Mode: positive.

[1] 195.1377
55.0547 (54, C4H7+), 58.0655 (106), 67.0545 (194, C5H7+), 73.0286 (115, C3H5O2+), 79.0544 (124, C6H7+), 81.0336 (71, C5H5O+), 81.0700 (331, C6H9+), 83.0493 (66, C5H7O+), 89.0597 (999), 91.0543 (77, C7H7+), 93.0698 (261, C7H9+), 95.0855 (122, C7H11+), 97.0649 (58, C6H9O+ (C6H10O lost)), 107.0855 (106, C8H11+ (C4H8O2 lost)), 113.9637 (227), 117.0697 (64, C9H9+ (C3H10O2 lost)), 131.0854 (69, C10H11+ (C2H8O2 lost)), 131.9743 (138), 133.0859 (207), 133.1009 (67, C10H13+ (C2H6O2 lost)), 135.0440 (249), 135.1168 (132, C10H15+ (C2H4O2 lost)), 136.0471 (55), 149.1325 (93, C11H17+ (CH2O2 lost)), 149.9613 (58), 159.1169 (92, C12H15+ (2 H2O lost)), 177.1279 (52, C12H17O+ (H2O lost)), 195.1386 (74, precursor)
-> Ion formula C12H19O2+; adduct and structure open. Confidence 1.00. Retention time: 3.4 min.

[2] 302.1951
67.0545 (26), 81.0699 (32), 93.0698 (34), 95.0855 (29), 97.0284 (23), 105.0698 (21), 107.0855 (53, C8H11+), 109.1012 (34), 111.0440 (22), 111.0804 (26), 119.0854 (36), 121.0646 (24), 123.0439 (322, C7H7O2+), 133.1010 (32), 135.0804 (24), 137.0596 (23), 147.0803 (47, C10H11O+), 161.1324 (142, C12H17+), 171.1167 (49, C13H15+), 179.1430 (21), 189.1273 (149, C13H17O+), 199.1115 (38), 207.1378 (79, C13H19O2+ (C2H9NO3 lost)), 217.1223 (35), 235.1327 (230, C14H19O3+ (CH9NO2 lost)), 253.1432 (999, C14H21O4+ (CH7NO lost)), 254.1463 (52), 267.1587 (111, C15H23O4+ (H2O + NH3 lost))
-> Likely formula C15H24O5 ([M+NH4]+, ion C15H28NO5+). Confidence 0.99. Retention time: 3.5 min.

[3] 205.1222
67.0545 (49, C5H7+), 73.0286 (74, C3H5O2+), 79.0544 (90, C6H7+), 81.0700 (64, C6H9+), 91.0542 (197, C7H7+), 93.0696 (70, C7H9+), 95.0855 (59, C7H11+), 103.0538 (51, C8H7+), 105.0698 (210, C8H9+), 107.0854 (53, C8H11+ (C5H6O2 lost)), 113.9637 (225), 117.0698 (225, C9H9+ (C4H8O2 lost)), 119.0854 (74, C9H11+ (C4H6O2 lost)), 121.0647 (51, C8H9O+ (C5H8O lost)), 121.1010 (74, C9H13+ (C4H4O2 lost)), 123.0802 (47, C8H11O+ (C5H6O lost)), 131.0856 (230, C10H11+ (C3H6O2 lost)), 131.9743 (100), 133.1013 (42, C10H13+ (C3H4O2 lost)), 135.0802 (62, C9H11O+ (C4H6O lost)), 141.0698 (126, C11H9+ (C2H8O2 lost)), 143.0851 (122, C11H11+ (C2H6O2 lost)), 145.1011 (999, C11H13+ (C2H4O2 lost)), 159.1168 (239, C12H15+ (CH2O2 lost)), 169.1012 (286, C13H13+ (2 H2O lost)), 187.1117 (404, C13H15O+ (H2O lost)), 187.1477 (55), 205.1222 (566, precursor)
-> Ion formula C13H17O2+; adduct and structure open. Confidence 1.00. Retention time: 3.5 min.

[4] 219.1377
55.0545 (80, C4H7+), 67.0545 (198, C5H7+), 69.0702 (94, C5H9+), 79.0543 (219, C6H7+), 81.0700 (153, C6H9+), 87.0441 (468, C4H7O2+), 91.0542 (579, C7H7+), 93.0698 (199, C7H9+), 95.0853 (92, C7H11+), 105.0698 (297, C8H9+), 107.0855 (89, C8H11+), 117.0698 (438, C9H9+), 119.0854 (260, C9H11+), 121.1014 (86, C9H13+ (C5H6O2 lost)), 129.0699 (125, C10H9+ (C4H10O2 lost)), 131.0855 (420, C10H11+ (C4H8O2 lost)), 135.0803 (214, C9H11O+ (C5H8O lost)), 141.0696 (293, C11H9+ (C3H10O2 lost)), 145.1011 (255, C11H13+ (C3H6O2 lost)), 155.0850 (125, C12H11+ (C2H8O2 lost)), 157.1012 (375, C12H13+ (C2H6O2 lost)), 159.1169 (834, C12H15+ (C2H4O2 lost)), 173.0967 (94, C12H13O+ (C2H6O lost)), 173.1325 (314, C13H17+ (CH2O2 lost)), 183.1168 (536, C14H15+ (2 H2O lost)), 187.0881 (162), 201.1272 (625, C14H17O+ (H2O lost)), 219.1381 (999, precursor)
-> Ion formula C14H19O2+; adduct and structure open. Confidence 1.00. Retention time: 3.5 min.

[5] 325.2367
67.0545 (47), 69.0701 (70), 71.0858 (133), 81.0700 (125, C6H9+), 93.0699 (75, C7H9+), 95.0855 (116, C7H11+), 99.0804 (125, C6H11O+), 105.0698 (65, C8H9+), 107.0855 (95, C8H11+), 109.0647 (151, C7H9O+), 109.1011 (53, C8H13+), 119.0855 (68, C9H11+), 121.0647 (43, C8H9O+), 121.1011 (55, C9H13+), 135.0803 (49, C9H11O+), 139.1117 (46, C9H15O+), 147.1167 (53, C11H15+), 163.1117 (70, C11H15O+), 165.1274 (332, C11H17O+), 177.1272 (61, C12H17O+), 181.1586 (94, C12H21O+), 251.1640 (107, C15H23O3+ (C4H10O lost)), 261.2209 (219, C18H29O+ (CH2O2 + H2O lost)), 271.2052 (45, C19H27O+ (3 H2O lost)), 289.2156 (999, C19H29O2+ (2 H2O lost)), 290.2190 (88), 307.2260 (886, C19H31O3+ (H2O lost)), 308.2291 (82)
-> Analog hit: FA 18:2;O | [M+H]+ | delta +27.9949 | +CO. That gives C19H32O4 ([M+H]+). The link is tentative. Retention time: 3.5 min.

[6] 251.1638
67.0545 (303, C5H7+), 79.0544 (442, C6H7+), 81.0700 (442, C6H9+), 91.0542 (766, C7H7+), 93.0699 (535, C7H9+), 95.0856 (221, C7H11+), 105.0699 (415, C8H9+), 107.0855 (289, C8H11+), 117.0698 (849, C9H9+), 119.0855 (374, C9H11+), 121.0647 (260, C8H9O+), 121.1011 (245, C9H13+), 123.0803 (259, C8H11O+), 129.0699 (222, C10H9+), 131.0855 (999, C10H11+), 133.1011 (217, C10H13+), 135.0803 (374, C9H11O+), 141.0697 (489), 145.1012 (320, C11H13+), 149.0962 (226, C10H13O+), 155.0852 (268, C12H11+ (C3H12O3 lost)), 157.1013 (685, C12H13+ (C3H10O3 lost)), 159.1169 (672, C12H15+ (C3H8O3 lost)), 173.1325 (711, C13H17+ (C2H6O3 lost)), 175.1114 (211, C12H15O+ (C3H8O2 lost)), 183.1168 (519, C14H15+ (CH8O3 lost)), 201.1272 (514, C14H17O+ (CH6O2 lost)), 219.1376 (226, C14H19O2+ (CH4O lost))
-> Ion formula C15H23O3+; adduct and structure open. Confidence 1.00. Retention time: 3.5 min.

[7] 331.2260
67.0545 (646, C5H7+), 69.0701 (635, C5H9+), 79.0543 (547, C6H7+), 81.0700 (599, C6H9+), 91.0542 (661, C7H7+), 93.0698 (621, C7H9+), 95.0855 (547, C7H11+), 97.0648 (687, C6H9O+), 105.0698 (593, C8H9+), 107.0854 (609, C8H11+), 117.0698 (625, C9H9+), 119.0854 (499, C9H11+), 129.0698 (634, C10H9+), 131.0855 (939, C10H11+), 143.0855 (682, C11H11+), 145.1011 (702, C11H13+), 149.0962 (428, C10H13O+), 157.1012 (474, C12H13+), 159.1168 (434, C12H15+), 169.1011 (999, C13H13+), 171.1168 (457, C13H15+), 183.1167 (571, C14H15+), 185.0961 (488, C13H13O+), 187.1117 (584, C13H15O+), 229.1224 (540, C15H17O2+), 281.1893 (647, C20H25O+ (CH6O2 lost)), 299.1996 (746, C20H27O2+ (CH4O lost)), 331.2276 (766, precursor)
-> Ion formula C21H31O3+; adduct and structure open. Confidence 1.00. Retention time: 3.6 min.

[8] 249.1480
55.0547 (68, C4H7+), 67.0545 (95, C5H7+), 79.0544 (167, C6H7+), 81.0700 (188, C6H9+), 91.0543 (97, C7H7+), 93.0698 (151, C7H9+), 95.0856 (104, C7H11+), 105.0701 (126, C8H9+), 107.0492 (76, C7H7O+), 107.0853 (170, C8H11+), 109.0648 (83, C7H9O+), 111.0439 (105, C6H7O2+), 119.0855 (108, C9H11+), 121.0648 (63, C8H9O+), 121.1011 (72, C9H13+), 129.0698 (90, C10H9+), 131.0852 (65, C10H11+), 135.0802 (202, C9H11O+), 137.0596 (999, C8H9O2+), 143.0850 (108, C11H11+), 157.1011 (66, C12H13+ (C3H8O3 lost)), 162.0427 (71), 171.1165 (79, C13H15+ (C2H6O3 lost)), 185.1321 (88, C14H17+ (CH2O2 + H2O lost)), 199.1111 (68, C14H15O+ (CH6O2 lost)), 203.1433 (77, C14H19O+ (CH2O2 lost)), 231.1376 (67, C15H19O2+ (H2O lost)), 249.1480 (984, precursor)
-> Likely formula C15H20O3 ([M+H]+, ion C15H21O3+). Confidence 0.78. Retention time: 3.6 min.

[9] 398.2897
67.0545 (620, C5H7+), 69.0702 (509, C5H9+), 73.0286 (491, C3H5O2+), 79.0544 (707, C6H7+), 81.0699 (946, C6H9+), 83.0857 (364, C6H11+), 89.0597 (489), 91.0541 (810, C7H7+), 93.0698 (863, C7H9+), 95.0854 (619, C7H11+), 105.0698 (751, C8H9+), 107.0491 (431, C7H7O+), 107.0854 (445, C8H11+), 117.0698 (742, C9H9+), 119.0855 (999, C9H11+), 121.0647 (610, C8H9O+), 129.0698 (529, C10H9+), 131.0855 (753, C10H11+), 133.1009 (409, C10H13+), 135.0804 (445, C9H11O+), 137.0598 (463, C8H9O2+), 143.0854 (413, C11H11+), 145.1012 (534, C11H13+), 147.0805 (796, C10H11O+), 161.0961 (469, C11H13O+), 169.1011 (516, C13H13+), 173.0960 (366, C12H13O+), 187.1116 (393, C13H15O+)
-> Likely formula C22H36O5 ([M+NH4]+, ion C22H40NO5+). Confidence 0.87. Retention time: 3.6 min.

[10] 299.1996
67.0546 (195, C5H7+), 69.0701 (163, C5H9+), 81.0700 (297, C6H9+), 87.0441 (611, C4H7O2+), 89.0597 (512), 91.0543 (128, C7H7+), 93.0699 (152, C7H9+), 95.0855 (301, C7H11+), 105.0698 (151, C8H9+), 117.0699 (144, C9H9+), 129.0698 (218, C10H9+), 131.0855 (165, C10H11+), 133.0860 (254), 133.1009 (132, C10H13+), 143.0856 (202, C11H11+), 145.1010 (138, C11H13+), 157.1017 (137, C12H13+), 169.1011 (182, C13H13+), 171.1170 (191, C13H15+), 183.1168 (181, C14H15+), 197.1325 (159, C15H17+), 215.1431 (134, C15H19O+ (C5H8O lost)), 229.1218 (155, C15H17O2+ (C5H10 lost)), 239.1800 (128, C18H23+ (C2H4O2 lost)), 263.1781 (127, C20H23+ (2 H2O lost)), 281.1892 (320, C20H25O+ (H2O lost)), 283.1741 (194), 299.1998 (999, precursor)
-> Ion formula C20H27O2+; adduct and structure open. Confidence 1.00. Retention time: 3.6 min.

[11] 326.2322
67.0546 (394, C5H7+), 69.0703 (280, C5H9+), 79.0544 (325, C6H7+), 81.0700 (410, C6H9+), 87.0441 (281, C4H7O2+), 89.0597 (999), 91.0542 (349, C7H7+), 93.0698 (406, C7H9+), 95.0492 (157, C6H7O+), 95.0855 (317, C7H11+), 105.0699 (256, C8H9+), 107.0855 (317, C8H11+), 109.1012 (154, C8H13+), 117.0699 (271, C9H9+), 119.0854 (350, C9H11+), 121.1011 (264, C9H13+), 129.0698 (218, C10H9+), 131.0857 (280, C10H11+), 133.0859 (562), 133.1011 (246, C10H13+), 143.0853 (139, C11H11+), 145.1010 (181, C11H13+), 147.1166 (137, C11H15+), 157.1014 (178, C12H13+), 171.1166 (166, C13H15+), 177.1125 (143), 289.2159 (196), 307.2283 (213)
-> Likely formula C18H28O4 ([M+NH4]+, ion C18H32NO4+). Confidence 0.97. Retention time: 3.6 min.

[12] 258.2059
55.0548 (35), 57.0703 (63, C4H9+), 67.0545 (74, C5H7+), 69.0702 (93, C5H9+), 71.0860 (27), 79.0544 (76, C6H7+), 81.0700 (130, C6H9+), 83.0857 (88, C6H11+), 91.0541 (36), 93.0698 (82, C7H9+), 95.0854 (143, C7H11+), 97.1013 (39), 104.1070 (139, C5H14NO+), 107.0855 (72, C8H11+), 117.0699 (29), 121.1010 (66, C9H13+), 129.0697 (30), 131.0856 (32), 163.1483 (220, C12H19+ (C2H9NO3 lost)), 173.1318 (117, C13H17+ (CH11NO3 lost)), 180.1745 (234, C12H22N+ (C2H6O3 lost)), 181.1585 (110, C12H21O+ (C2H7NO2 lost)), 198.1851 (33), 208.1702 (60, C13H22NO+ (CH6O2 lost)), 212.2382 (67), 226.1803 (999, C13H24NO2+ (CH4O lost)), 227.1843 (27), 240.2317 (33)
-> Likely formula C14H27NO3 ([M+H]+, ion C14H28NO3+). Confidence 0.95. Retention time: 3.6 min.
Candidates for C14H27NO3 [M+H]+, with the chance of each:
  9% COC(=O)CCCCCCCCCCCC(N)=O (in silico)
  3% 14-amino-14-oxotetradecanoic acid, NC(=O)CCCCCCCCCCCCC(=O)O (in silico)
  88% something else

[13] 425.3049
59.0608 (73), 67.0545 (86, C5H7+), 69.0701 (111, C5H9+), 71.0858 (101, C5H11+), 79.0544 (93, C6H7+), 81.0699 (999, C6H9+), 83.0855 (100, C6H11+), 91.0541 (90, C7H7+), 93.0698 (135, C7H9+), 95.0855 (278, C7H11+), 105.0699 (66, C8H9+), 107.0854 (104, C8H11+), 109.1011 (186, C8H13+), 117.0698 (68, C9H9+), 119.0855 (74, C9H11+), 121.1011 (61, C9H13+), 131.0856 (92, C10H11+), 135.1162 (51, C10H15+), 143.0857 (54, C11H11+), 157.1011 (49, C12H13+), 163.1481 (147, C12H19+), 165.1637 (372, C12H21+), 210.1855 (54), 225.1271 (66, C16H17O+), 243.1380 (74, C16H19O2+), 261.1470 (76, C16H21O3+), 407.2959 (82, C28H39O2+ (H2O lost)), 425.3060 (139, precursor)
-> Ion formula C28H41O3+; adduct and structure open. Confidence 1.00. Retention time: 3.6 min.

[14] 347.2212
67.0545 (415, C5H7+), 69.0702 (305, C5H9+), 79.0544 (487, C6H7+), 81.0700 (954, C6H9+), 91.0541 (510, C7H7+), 93.0698 (494, C7H9+), 95.0855 (592, C7H11+), 105.0698 (501, C8H9+), 107.0491 (331, C7H7O+), 107.0854 (458, C8H11+), 109.0648 (424, C7H9O+), 117.0698 (433, C9H9+), 119.0855 (426, C9H11+), 121.0647 (325, C8H9O+), 129.0696 (428, C10H9+), 131.0854 (661, C10H11+), 133.1011 (430, C10H13+), 135.0805 (249, C9H11O+), 143.0855 (333, C11H11+), 145.1011 (402, C11H13+), 157.1012 (346, C12H13+), 159.0805 (274, C11H11O+), 169.1007 (267, C13H13+), 171.1166 (327, C13H15+), 173.0960 (344, C12H13O+), 199.1116 (261, C14H15O+), 297.1839 (397, C20H25O2+ (CH6O2 lost)), 347.2196 (999, precursor)
-> Ion formula C21H31O4+; adduct and structure open. Confidence 1.00. Retention time: 3.6 min.

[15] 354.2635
55.0547 (214, C4H7+), 67.0546 (424, C5H7+), 69.0702 (305, C5H9+), 73.0286 (999, C3H5O2+), 79.0545 (255, C6H7+), 81.0700 (639, C6H9+), 89.0597 (953), 91.0541 (265, C7H7+), 93.0700 (353, C7H9+), 95.0855 (514, C7H11+), 97.0647 (195, C6H9O+), 105.0698 (335, C8H9+), 107.0855 (256, C8H11+), 109.1011 (375, C8H13+), 111.0439 (233, C6H7O2+), 117.0697 (273, C9H9+), 119.0854 (409, C9H11+), 121.0648 (241, C8H9O+), 121.1012 (302, C9H13+), 131.0856 (319, C10H11+), 133.0857 (505), 133.1012 (270, C10H13+), 135.0799 (217, C9H11O+), 137.0959 (225, C9H13O+), 145.1015 (229, C11H13+), 157.1013 (194, C12H13+), 173.1173 (211, C9H17O3+), 305.2098 (514, C19H29O3+ (CH7NO lost))
-> Ion formula C20H36NO4+; adduct and structure open. Confidence 1.00. Retention time: 3.6 min.

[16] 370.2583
67.0545 (615, C5H7+), 69.0702 (420, C5H9+), 79.0544 (723, C6H7+), 81.0336 (747, C5H5O+), 81.0700 (912, C6H9+), 89.0597 (593), 91.0542 (710, C7H7+), 93.0699 (942, C7H9+), 95.0491 (540, C6H7O+), 95.0855 (658, C7H11+), 105.0699 (836, C8H9+), 107.0490 (341, C7H7O+), 107.0854 (797, C8H11+), 109.0648 (368, C7H9O+), 117.0698 (795, C9H9+), 119.0855 (355, C9H11+), 121.1011 (532, C9H13+), 123.0803 (507, C8H11O+), 131.0855 (999, C10H11+), 133.0648 (305, C9H9O+), 133.0859 (334), 135.0804 (388, C9H11O+), 137.0596 (537, C8H9O2+), 147.0804 (335, C10H11O+), 149.0961 (916, C10H13O+), 151.0754 (384, C9H11O2+), 159.0804 (343, C11H11O+), 177.0910 (511, C11H13O2+)
-> Likely formula C20H32O5 ([M+NH4]+, ion C20H36NO5+). Confidence 0.95. Retention time: 3.6 min.
Candidates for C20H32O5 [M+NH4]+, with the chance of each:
  11% PGI2, CCCCCC(O)C=CC1C(O)CC2OC(=CCCCC(=O)O)CC21
  7% Thromboxane A2, CCCCCC(O)C=CC1OC2CC(O2)C1CC=CCCCC(=O)O
  82% something else

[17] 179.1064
55.0547 (43, C4H7+), 56.9652 (137), 57.0339 (37), 67.0545 (82, C5H7+), 71.0495 (50, C4H7O+), 73.0287 (801, C3H5O2+), 79.0544 (228, C6H7+), 81.0701 (41, C6H9+ (C5H6O2 lost)), 83.0493 (41, C5H7O+ (C6H8O lost)), 89.0598 (87), 91.0542 (527, C7H7+ (C4H8O2 lost)), 93.0698 (63, C7H9+ (C4H6O2 lost)), 95.0490 (57, C6H7O+ (C5H8O lost)), 97.9913 (63), 105.0699 (309, C8H9+ (C3H6O2 lost)), 113.0599 (31), 116.0020 (44), 117.0698 (174, C9H9+ (C2H6O2 lost)), 119.0492 (30), 119.0855 (999, C9H11+ (C2H4O2 lost)), 120.0889 (31), 128.0621 (37), 133.1011 (276, C10H13+ (CH2O2 lost)), 143.0860 (85, C11H11+ (2 H2O lost)), 151.0757 (35), 155.9746 (61), 161.0961 (180, C11H13O+ (H2O lost)), 179.1065 (165, precursor)
-> Ion formula C11H15O2+; adduct and structure open. Confidence 1.00. Retention time: 3.7 min.

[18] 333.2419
67.0546 (494, C5H7+), 69.0702 (842, C5H9+), 71.0858 (940, C5H11+), 79.0544 (394, C6H7+), 81.0700 (688, C6H9+), 91.0543 (548, C7H7+), 93.0699 (619, C7H9+), 95.0856 (397, C7H11+), 99.0805 (755, C6H11O+), 105.0699 (489, C8H9+), 107.0856 (367, C8H11+), 117.0698 (599, C9H9+), 119.0856 (464, C9H11+), 129.0699 (714, C10H9+), 131.0855 (681, C10H11+), 139.1118 (365, C9H15O+), 141.1274 (761, C9H17O+), 143.0856 (669, C11H11+), 145.1013 (712, C11H13+), 155.0856 (397, C12H11+), 161.0963 (414, C11H13O+), 169.1012 (864, C13H13+), 171.1168 (428, C13H15+), 187.1118 (658, C13H15O+), 239.1795 (388, C18H23+ (C3H10O3 lost)), 283.2050 (523, C20H27O+ (CH6O2 lost)), 301.2156 (999, C20H29O2+ (CH4O lost)), 333.2436 (655, precursor)
-> Ion formula C21H33O3+; adduct and structure open. Confidence 1.00. Retention time: 3.7 min.

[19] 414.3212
67.0546 (96, C5H7+), 69.0703 (87, C5H9+), 79.0545 (126, C6H7+), 81.0700 (164, C6H9+), 87.0441 (113, C4H7O2+), 89.0597 (664), 91.0541 (118, C7H7+), 93.0699 (166, C7H9+), 95.0855 (139, C7H11+), 99.0801 (84, C6H11O+), 105.0699 (146, C8H9+), 107.0489 (104, C7H7O+), 107.0855 (121, C8H11+), 109.1012 (93, C8H13+), 117.0701 (123, C9H9+), 119.0855 (999, C9H11+), 121.0649 (101, C8H9O+), 121.1012 (87, C9H13+), 129.0543 (82, C6H9O3+), 131.0856 (117, C10H11+), 133.0861 (380), 133.1014 (101, C10H13+), 135.0807 (127, C9H11O+), 137.0598 (107, C8H9O2+), 145.1012 (75, C11H13+), 149.0965 (88, C10H13O+), 161.0961 (94, C11H13O+), 177.1121 (81)
-> Ion formula C23H44NO5+; adduct and structure open. Confidence 0.99. Retention time: 3.7 min.

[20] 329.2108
67.0546 (452, C5H7+), 69.0702 (437, C5H9+), 79.0544 (511, C6H7+), 81.0700 (830, C6H9+), 89.0598 (473), 91.0542 (625, C7H7+), 93.0699 (584, C7H9+), 95.0855 (425, C7H11+), 98.9842 (672), 105.0699 (622, C8H9+), 107.0854 (303, C8H11+), 117.0699 (445, C9H9+), 119.0856 (999, C9H11+), 129.0698 (445, C10H9+), 131.0856 (664, C10H11+), 133.1012 (545, C10H13+), 135.0805 (290, C9H11O+), 143.0856 (649, C11H11+), 145.1013 (411, C11H13+), 155.0857 (308, C12H11+), 157.1013 (482, C12H13+), 161.0962 (523, C11H13O+), 169.1012 (317, C13H13+), 185.0959 (438, C13H13O+), 199.1118 (311, C14H15O+), 279.1742 (291, C20H23O+ (CH6O2 lost)), 297.1842 (330, C20H25O2+ (CH4O lost)), 329.2111 (778, precursor)
-> Ion formula C21H29O3+; adduct and structure open. Confidence 1.00. Retention time: 3.7 min.

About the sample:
Source given for the study: environmental samples
Mass spectrometer: Q Exactive
Preparation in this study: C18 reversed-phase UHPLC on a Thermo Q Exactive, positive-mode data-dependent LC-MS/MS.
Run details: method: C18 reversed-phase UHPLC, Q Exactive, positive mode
Dataset: EMP 500 Metabolomics
